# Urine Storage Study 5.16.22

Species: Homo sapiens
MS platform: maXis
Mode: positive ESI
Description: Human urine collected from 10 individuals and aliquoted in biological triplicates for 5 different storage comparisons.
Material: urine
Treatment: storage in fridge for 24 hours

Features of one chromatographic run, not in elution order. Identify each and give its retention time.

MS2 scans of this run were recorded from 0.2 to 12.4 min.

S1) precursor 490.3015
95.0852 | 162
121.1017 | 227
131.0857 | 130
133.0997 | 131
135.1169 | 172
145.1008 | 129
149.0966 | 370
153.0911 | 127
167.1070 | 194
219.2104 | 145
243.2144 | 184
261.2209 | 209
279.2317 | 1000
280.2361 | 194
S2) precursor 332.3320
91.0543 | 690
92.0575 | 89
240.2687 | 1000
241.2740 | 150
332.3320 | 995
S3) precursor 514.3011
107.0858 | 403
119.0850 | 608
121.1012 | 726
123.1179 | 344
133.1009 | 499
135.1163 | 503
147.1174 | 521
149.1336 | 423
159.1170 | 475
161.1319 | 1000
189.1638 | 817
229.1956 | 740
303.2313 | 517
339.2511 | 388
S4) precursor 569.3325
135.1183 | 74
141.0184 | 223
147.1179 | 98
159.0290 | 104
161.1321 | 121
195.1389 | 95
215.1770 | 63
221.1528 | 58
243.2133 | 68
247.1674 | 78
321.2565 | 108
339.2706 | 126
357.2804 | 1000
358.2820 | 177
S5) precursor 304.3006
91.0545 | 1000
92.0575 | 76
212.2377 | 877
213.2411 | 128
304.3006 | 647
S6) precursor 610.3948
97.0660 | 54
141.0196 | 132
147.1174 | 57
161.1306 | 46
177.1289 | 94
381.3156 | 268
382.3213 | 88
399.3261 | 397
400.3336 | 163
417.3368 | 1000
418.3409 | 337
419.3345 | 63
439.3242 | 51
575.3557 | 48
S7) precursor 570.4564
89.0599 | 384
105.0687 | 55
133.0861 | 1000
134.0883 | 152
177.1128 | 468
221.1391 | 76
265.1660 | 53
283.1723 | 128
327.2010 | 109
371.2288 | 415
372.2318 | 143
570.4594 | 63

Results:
S1 (490.3015): Ion C24H44NO9+, likely [M+NH4]+ of C24H40O9; structure open. It comes off at 5.3 min.
Peak assignments: m/z 95.0852 C7H11+ | m/z 121.1017 C9H13+ | m/z 131.0857 C10H11+ | m/z 135.1169 C10H15+ | m/z 145.1008 C11H13+ | m/z 149.0966 C10H13O+ | m/z 153.0911 C9H13O2+ | m/z 167.1070 C10H15O2+ | m/z 219.2104 C16H27+ | m/z 261.2209 C18H29O+ | m/z 279.2317 C18H31O2+
S2 (332.3320): Benzyl-dimethyl-tetradecylammonium, CCCCCCCCCCCCCC[N+](C)(C)Cc1ccccc1 or a close isomer (C23H42N, [M]+). It comes off at 7.1 min.
Peak assignments: m/z 91.0543 C7H7+ | m/z 240.2687 C16H34N+ (C7H8 lost) | m/z 332.3320 C23H42N+ (precursor)
Possible structures for C23H42N [M]+ (probability): Benzyl-dimethyl-tetradecylammonium, CCCCCCCCCCCCCC[N+](C)(C)Cc1ccccc1, p=0.97 | other, p=0.03
S3 (514.3011): Formula C28H37F2N5O2 ([M+H]+), rings plus double bonds: 12. No structure assigned. It comes off at 5.3 min.
Peak assignments: m/z 107.0858 C8H11+ | m/z 119.0850 C9H11+ | m/z 121.1012 C9H13+ | m/z 123.1179 C9H15+ | m/z 133.1009 C10H13+ | m/z 135.1163 C10H15+ | m/z 159.1170 C12H15+ | m/z 161.1319 C12H17+ | m/z 189.1638 C14H21+ | m/z 303.2313 C20H31O2+ | m/z 339.2511 C21H33F2O+ (C7H5N5O lost)
S4 (569.3325): Composition C30H49O10+; not identified further. Another ion of the same compound would help confirm this. It comes off at 5.2 min.
Peak assignments: m/z 141.0184 C6H5O4+ | m/z 147.1179 C11H15+ | m/z 159.0290 C6H7O5+ | m/z 161.1321 C12H17+ | m/z 195.1389 C12H19O2+ | m/z 357.2804 C24H37O2+
S5 (304.3006): Benzododecinium, CCCCCCCCCCCC[N+](C)(C)Cc1ccccc1 or a close isomer (C21H38N, [M]+). It comes off at 6.4 min.
Peak assignments: m/z 91.0545 C7H7+ | m/z 212.2377 C14H30N+ (C7H8 lost) | m/z 304.3006 C21H38N+ (precursor)
Possible structures for C21H38N [M]+ (probability): Benzododecinium, CCCCCCCCCCCC[N+](C)(C)Cc1ccccc1, p=0.96 | other, p=0.04
S6 (610.3948): Ion C33H56NO9+, likely [M+NH4]+ of C33H52O9; structure open. Likely class: Steroids and steroid derivatives. It comes off at 5.6 min.
Peak assignments: m/z 147.1174 C11H15+ | m/z 381.3156 C27H41O+ | m/z 399.3261 C27H43O2+ | m/z 400.3336 C27H44O2+• | m/z 417.3368 C27H45O3+ (C6H11NO6 lost)
S7 (570.4564): Ion C29H64NO9+, likely [M+NH4]+ of C29H60O9; structure open. Likely class: Organooxygen compounds. It comes off at 7.4 min.
Peak assignments: m/z 89.0599 C4H9O2+ | m/z 133.0861 C6H13O3+ | m/z 177.1128 C8H17O4+ | m/z 221.1391 C10H21O5+ | m/z 327.2010 C14H31O8+ | m/z 371.2288 C16H35O9+ (C13H29N lost) | m/z 570.4594 C29H64NO9+ (precursor)
Possible structures for C29H60O9 [M+NH4]+ (probability): CCCCCCCCCCCC(C)OCCOCCOCCOCCOCCOCCOCCOCCO, p=0.26 | CCCCCCCCCCCCCOCCOCCOCCOCCOCCOCCOCCOCCO, p=0.14 | CCCCCCCCCCC(CC)OCCOCCOCCOCCOCCOCCOCCOCCO (in silico), p=0.04 | CCCCCCC(CCCCCC)OCCOCCOCCOCCOCCOCCOCCOCCO (in silico), p=0.03 | other, p=0.53
